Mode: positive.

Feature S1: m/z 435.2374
417.2273 (75, C24H33O6+), 399.2166 (100, C24H31O5+), 369.2063 (86, C23H29O4+), 233.1168 (68, C14H17O3+), 163.0388 (72, C9H7O3+), 105.0701 (66, C8H9+), 93.0704 (52, C7H9+), 91.0547 (85, C7H7+), 79.0548 (66, C6H7+), 67.0550 (54, C5H7+)
Annotation?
The ion is C24H35O7+. Confidence 0.98. CE 27.5.

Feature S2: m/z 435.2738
147.0439 (100, C9H7O2+), 121.1014 (30, C9H13+), 107.0859 (34, C8H11+), 105.0702 (36, C8H9+), 95.0861 (37, C7H11+), 93.0704 (51, C7H9+), 91.0548 (53, C7H7+), 81.0704 (49, C6H9+), 79.0549 (36, C6H7+), 67.0551 (40, C5H7+)
What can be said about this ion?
C25H39O6+; most likely C25H38O6 as [M+H]+. No structure assigned. Confidence 0.94. CE 27.5.

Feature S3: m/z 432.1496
147.0439 (100, C9H7O2+), 119.0493 (16, C8H7O+), 91.0546 (6, C7H7+), 85.0291 (5, C4H5O2+)
Identity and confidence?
C18H26NO11+; most likely C18H22O11 as [M+NH4]+. No structure assigned. Confidence 1.00. CE 27.5.

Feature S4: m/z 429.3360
151.0753 (100, C9H11O2+), 123.0806 (10, C8H11O+), 95.0860 (8, C7H11+)
Which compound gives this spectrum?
The ion is C28H45O3+. Likely class: Prenol lipids. Confidence 0.99. CE 27.5.

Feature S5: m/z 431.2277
269.1744 (83, C15H25O4+), 149.1325 (58, C11H17+), 107.0859 (36, C8H11+), 95.0860 (37, C7H11+), 93.0704 (64, C7H9+), 85.0290 (50, C4H5O2+), 81.0705 (100, C6H9+), 79.0549 (39, C6H7+), 67.0550 (64, C5H7+), 61.0293 (43, C2H5O2+)
What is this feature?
The ion is C21H35O9+. Confidence 0.95. CE 27.5.

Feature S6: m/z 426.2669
381.2787 (12), 362.2688 (69, C22H36NO3+), 175.1117 (31, C12H15O+), 166.0532 (100, C5H12NO3S+), 149.0268 (21, C5H9O3S+), 102.0552 (14, C4H8NO2+), 75.0270 (31), 74.0243 (83, C2H4NO2+), 67.0549 (11, C5H7+), 56.0503 (48, C3H6N+)
Identity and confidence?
C23H40NO4S+; most likely C23H39NO4S as [M+H]+. No structure assigned. Likely class: Carboxylic acids and derivatives. Confidence 0.97. CE 27.5.

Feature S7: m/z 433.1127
397.0915 (100, C21H17O8+), 379.0808 (48), 353.0652 (82, C19H13O7+), 351.0863 (18, C20H15O6+), 329.0653 (77, C17H13O7+), 325.0703 (47, C18H13O6+), 311.0550 (19, C17H11O6+), 299.0546 (62), 165.0181 (17, C8H5O4+), 69.0342 (20, C4H5O+)
What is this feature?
The ion is C21H21O10+. Likely class: Flavonoids. Confidence 1.00. CE 27.5.

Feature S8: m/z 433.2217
397.2011 (81, C24H29O5+), 387.2170 (67, C23H31O5+), 369.2062 (81, C23H29O4+), 367.1895 (75), 105.0702 (71, C8H9+), 91.0547 (100, C7H7+), 81.0705 (70, C6H9+), 79.0548 (82, C6H7+), 67.0551 (83, C5H7+), 55.0551 (66, C4H7+)
Which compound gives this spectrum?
The ion is C24H33O7+. Confidence 1.00. CE 27.5.

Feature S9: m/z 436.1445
171.0651 (61, C8H11O4+), 139.0388 (46, C7H7O3+), 127.0391 (58, C6H7O3+), 109.0286 (30, C6H5O2+), 105.0184 (29, C3H5O4+), 97.0288 (35, C5H5O2+), 87.0080 (30, C3H3O3+), 85.0290 (100, C4H5O2+), 81.0341 (30, C5H5O+), 69.0342 (36, C4H5O+)
What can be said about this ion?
The ion is C17H26NO12+. Likely class: Organooxygen compounds. Confidence 0.99. CE 27.5.

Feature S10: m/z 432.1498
147.0440 (100, C9H7O2+), 119.0493 (14, C8H7O+), 91.0547 (4, C7H7+), 85.0290 (4, C4H5O2+)
Annotation?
C18H26NO11+; most likely C18H22O11 as [M+NH4]+. No structure assigned. Confidence 1.00. CE 27.5.

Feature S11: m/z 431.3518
191.1067 (7, C12H15O2+), 151.0754 (100, C9H11O2+), 123.0808 (9, C8H11O+), 95.0860 (12, C7H11+), 81.0705 (5, C6H9+), 69.0707 (5, C5H9+), 67.0551 (5, C5H7+)
Identity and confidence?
The ion is C28H47O3+. Likely class: Prenol lipids. Confidence 1.00. CE 27.5.

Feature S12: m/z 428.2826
364.2843 (85, C22H38NO3+), 318.2788 (13, C21H36NO+), 166.0533 (100, C5H12NO3S+), 149.0267 (24, C5H9O3S+), 102.0553 (14, C4H8NO2+), 81.0705 (8, C6H9+), 75.0270 (30), 74.0244 (84, C2H4NO2+), 67.0550 (11, C5H7+), 56.0503 (51, C3H6N+)
Identity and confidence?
C23H42NO4S+; most likely C23H41NO4S as [M+H]+. No structure assigned. Likely class: Carboxylic acids and derivatives. Confidence 0.98. CE 27.5.

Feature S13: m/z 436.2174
351.1439 (27, C18H23O7+), 333.1330 (100, C18H21O6+), 315.1220 (15), 287.1274 (6, C17H19O4+), 221.0443 (5, C11H9O5+), 93.0705 (5, C7H9+), 91.0546 (6, C7H7+), 81.0706 (7, C6H9+), 79.0549 (6, C6H7+), 67.0549 (5, C5H7+)
What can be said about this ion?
C19H34NO10+; most likely C19H30O10 as [M+NH4]+. No structure assigned. Confidence 0.98. CE 27.5.

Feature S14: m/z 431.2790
363.2159 (22), 345.2057 (100, C21H29O4+), 305.1741 (22), 287.1638 (87, C18H23O3+), 237.1118 (18, C13H17O4+), 223.0962 (24, C12H15O4+), 205.0860 (30, C12H13O3+), 179.0703 (20, C10H11O3+), 165.0908 (18, C10H13O2+), 69.0706 (38, C5H9+)
Identity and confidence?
C26H39O5+; most likely C26H38O5 as [M+H]+. No structure assigned. Confidence 0.97. CE 27.5.

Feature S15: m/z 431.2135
256.1656 (10, C12H22N3O3+), 247.1286 (9, C10H19N2O5+), 185.0919 (18, C8H13N2O3+), 148.0605 (8, C5H10NO4+), 143.1176 (9, C7H15N2O+), 86.0969 (13, C5H12N+), 84.0450 (7, C4H6NO+), 72.0815 (100, C4H10N+), 70.0658 (13, C4H8N+), 55.0551 (7, C4H7+)
Identity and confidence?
C18H31N4O8+; most likely C18H30N4O8 as [M+H]+. No structure assigned. Likely class: Carboxylic acids and derivatives. Confidence 0.97. CE 27.5.
Possible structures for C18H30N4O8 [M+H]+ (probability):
CC(=O)NC(C)C(=O)NC(C)C(=O)NC(C(=O)NC(CCC(=O)O)C(=O)O)C(C)C (in silico) 19%
something else 81%

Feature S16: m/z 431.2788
345.2056 (24), 287.1643 (35, C18H23O3+), 223.0964 (100, C12H15O4+), 221.1171 (36, C13H17O3+), 205.0859 (67, C12H13O3+), 177.0912 (17, C11H13O2+), 169.0262 (32), 165.0546 (66, C9H9O3+), 113.0001 (34), 69.0706 (16, C5H9+)
Which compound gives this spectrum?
C26H39O5+; most likely C26H38O5 as [M+H]+. No structure assigned. Confidence 0.90. CE 27.5.
Possible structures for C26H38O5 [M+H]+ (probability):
CC(C)=CCC1(C)C(=O)C(C(=O)C(C)C)=C(O)C2=C1OC(C)(C)C1CCC(C)(O)C1C2 19%
C=C(C)C1CCC(C)(O)C1CC1=C(O)C(C)(CC=C(C)C)C(=O)C(C(=O)C(C)C)=C1O 13%
C=C(C)C1CC(CC2=C(O)C(C)(CC=C(C)C)C(=O)C(C(=O)C(C)C)=C2O)C(C)(O)C1 4%
CCC(C)C(=O)C1C(=O)C2(CC=C(C)C)CC3C(CC(C(C)(C)O)C3(C)C)(C1=O)C2=O 3%
something else 61%

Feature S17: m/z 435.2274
435.2288 (35, C26H31N2O4+ (precursor)), 248.1645 (86, C15H22NO2+), 230.1539 (61, C15H20NO+), 188.0705 (73, C11H10NO2+), 181.0494 (15, C9H9O4+), 167.0703 (8, C9H11O3+), 146.0600 (100, C9H8NO+), 144.0807 (22, C10H10N+), 118.0654 (65, C8H8N+), 91.0547 (8, C7H7+)
Which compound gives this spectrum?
The ion is C26H31N2O4+. Confidence 0.98. CE 27.5.

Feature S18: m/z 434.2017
255.1225 (50, C13H19O5+), 237.1115 (13), 181.0857 (26, C10H13O3+), 166.0625 (19, C9H10O3+•), 163.0752 (72, C10H11O2+), 137.0598 (17, C8H9O2+), 131.0491 (100, C9H7O+), 123.0443 (12, C7H7O2+), 103.0545 (31, C8H7+), 85.0289 (13, C4H5O2+)
Annotation?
C19H32NO10+; most likely C19H28O10 as [M+NH4]+. No structure assigned. Confidence 0.99. CE 27.5.

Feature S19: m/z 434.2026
162.0760 (24, C6H12NO4+), 151.1117 (31, C10H15O+), 144.0654 (14), 127.0390 (17, C6H7O3+), 123.1170 (15, C9H15+), 109.1014 (100, C8H13+), 109.0650 (20, C7H9O+), 86.0970 (57), 85.0290 (19, C4H5O2+), 84.0449 (17)
What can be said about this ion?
The ion is C19H32NO10+. Confidence 1.00. CE 27.5.

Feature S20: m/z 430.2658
284.1965 (11, C14H26N3O3+), 260.1603 (78, C11H22N3O4+), 171.1127 (35, C8H15N2O2+), 147.0763 (94, C5H11N2O3+), 143.1179 (45, C7H15N2O+), 130.0499 (59, C5H8NO3+), 86.0969 (100, C5H12N+), 84.0450 (31, C4H6NO+), 72.0815 (78, C4H10N+), 70.0658 (8, C4H8N+)
Which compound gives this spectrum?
C19H36N5O6+; most likely C19H35N5O6 as [M+H]+. No structure assigned. Likely class: Polypeptides. Confidence 0.96. CE 27.5.
Possible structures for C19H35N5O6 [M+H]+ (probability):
CC(C)CC(NC(=O)C(NC(=O)C(C)N)C(C)C)C(=O)NC(CCC(N)=O)C(=O)O (in silico) 9%
CCC(C)C(NC(=O)C(NC(=O)C(C)N)C(C)C)C(=O)NC(CCC(N)=O)C(=O)O (in silico) 3%
something else 88%

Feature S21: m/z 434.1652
313.1280 (4, C15H21O7+), 157.0495 (35, C7H9O4+), 151.0753 (20, C9H11O2+), 116.0708 (100, C5H10NO2+), 70.0658 (71, C4H8N+)
Which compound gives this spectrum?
The ion is C18H28NO11+. Likely class: Carboxylic acids and derivatives. Confidence 0.93. CE 27.5.

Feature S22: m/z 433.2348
335.2581 (43, C21H35O3+), 261.2214 (67, C18H29O+), 121.1012 (20, C9H13+), 107.0859 (24, C8H11+), 98.9846 (100, H4O4P+), 95.0860 (34, C7H11+), 93.0704 (38, C7H9+), 81.0705 (44, C6H9+), 79.0549 (26, C6H7+), 67.0550 (39, C5H7+)
What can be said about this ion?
C21H38O7P+; most likely C21H37O7P as [M+H]+. No structure assigned. Likely class: Glycerophospholipids. Confidence 0.92. CE 27.5.

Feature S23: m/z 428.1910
428.1963 (12, C20H30NO9+ (precursor)), 410.1805 (13), 350.1595 (77, C18H24NO6+), 332.1490 (100, C18H22NO5+), 304.1544 (15, C17H22NO4+), 290.1388 (21, C16H20NO4+), 286.1441 (14, C17H20NO3+), 244.1333 (16, C15H18NO2+), 162.0546 (10, C9H8NO2+), 91.0546 (15, C7H7+)
What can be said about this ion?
The ion is C20H30NO9+. Confidence 0.97. CE 27.5.

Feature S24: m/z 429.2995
199.1481 (100, C15H19+), 187.1480 (88, C14H19+), 159.1168 (72, C12H15+), 157.1011 (61, C12H13+), 147.1167 (65, C11H15+), 145.1011 (86, C11H13+), 119.0857 (79, C9H11+), 107.0859 (78, C8H11+), 105.0702 (76, C8H9+), 95.0860 (72, C7H11+)
What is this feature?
The ion is C27H41O4+. Confidence 1.00. CE 27.5.

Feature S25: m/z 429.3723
429.3723 (33, C29H49O2+ (precursor)), 205.1221 (9, C13H17O2+), 191.1065 (10, C12H15O2+), 177.0910 (11, C11H13O2+), 165.0910 (100, C10H13O2+), 163.1118 (19, C11H15O+), 149.0961 (13, C10H13O+), 137.0959 (9, C9H13O+), 71.0862 (11, C5H11+), 57.0707 (15, C4H9+)
Annotation?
The ion is C29H49O2+. Likely class: Prenol lipids. Confidence 0.99. CE 27.5.
Possible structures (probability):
Cc1c(C)c2c(c(C)c1O)C=CC(C)(CCCC(C)CCCC(C)CCCC(C)C)O2 as [M+H]+ 12%
Tocopherylquinone, CC1=C(C)C(=O)C(CCC(C)(O)CCCC(C)CCCC(C)CCCC(C)C)=C(C)C1=O as [M+H-H2O]+ 9%
Cc1c(C)c2c(c(C)c1O)CCC(C)(CCCC(C)CCCC(C)CCCC(C)(C)O)O2 as [M+H-H2O]+ 4%
13-hydroxy-alpha-tocopherol, Cc1c(C)c2c(c(C)c1O)CCC(C)(CCCC(C)CCCC(C)CCCC(C)CO)O2 as [M+H-H2O]+ 3%
something else 72%

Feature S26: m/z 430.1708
159.0286 (28, C6H7O5+), 145.0494 (36, C6H9O4+), 127.0390 (78, C6H7O3+), 109.0287 (36, C6H5O2+), 105.0185 (33, C3H5O4+), 97.0288 (38, C5H5O2+), 87.0082 (31, C3H3O3+), 85.0290 (100, C4H5O2+), 81.0341 (33, C5H5O+), 69.0342 (31, C4H5O+)
What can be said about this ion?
C19H28NO10+; most likely C19H24O10 as [M+NH4]+. No structure assigned. Confidence 0.97. CE 27.5.
Possible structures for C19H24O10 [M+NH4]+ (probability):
C=CCc1ccc(OC2OC(COC(=O)CC(=O)O)C(O)C(O)C2O)c(OC)c1 26%
something else 74%

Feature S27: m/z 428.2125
163.0602 (31, C6H11O5+), 145.0496 (54, C6H9O4+), 127.0393 (25, C6H7O3+), 97.0289 (26, C5H5O2+), 85.0290 (100, C4H5O2+), 84.0812 (14), 72.0815 (14), 70.0658 (47), 69.0707 (17, C5H9+), 69.0342 (15, C4H5O+)
Which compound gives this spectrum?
The ion is C17H34NO11+. Confidence 1.00. CE 27.5.

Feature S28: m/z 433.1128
397.0914 (100, C21H17O8+), 379.0809 (53, C21H15O7+), 353.0653 (35, C19H13O7+), 351.0861 (19, C20H15O6+), 329.0652 (62), 325.0701 (27), 313.0701 (16), 299.0546 (58, C16H11O6+), 283.0599 (23, C16H11O5+), 69.0342 (17, C4H5O+)
Best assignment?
The ion is C21H21O10+. Likely class: Flavonoids. Confidence 1.00. CE 27.5.

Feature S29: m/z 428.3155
166.0863 (45, C9H12NO2+), 120.0809 (100, C8H10N+), 103.0545 (6, C8H7+), 95.0857 (5, C7H11+), 81.0706 (6, C6H9+), 67.0552 (5, C5H7+)
Annotation?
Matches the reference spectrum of FA 18:2 amide of phenylalanine: C27H41NO3, ion [M+H]+. Double-bond position and branching are not determined. Belongs to N-acyl amide. CE 27.5.

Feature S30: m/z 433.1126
397.0916 (100, C21H17O8+), 379.0811 (45, C21H15O7+), 353.0653 (41, C19H13O7+), 351.0860 (15, C20H15O6+), 329.0654 (82, C17H13O7+), 325.0702 (19), 311.0541 (13), 300.0621 (9), 299.0548 (47, C16H11O6+), 69.0343 (12)
Identity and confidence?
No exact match. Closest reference: a known compound, O=C1c2c(O)cc(O)cc2OC(c2ccc(O)c(OC3OC(CO)C(O)C(O)C3O)c2)C1O ([M+H-H2O]+ 449.1078), shifted by -15.9949 (-O). 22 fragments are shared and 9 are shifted. Ion formula C21H21O10+. The formula is firmer than the structure. CE 27.5.

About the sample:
Organism listed for the study: Passiflora edulis
MS platform: Q Exactive
Project: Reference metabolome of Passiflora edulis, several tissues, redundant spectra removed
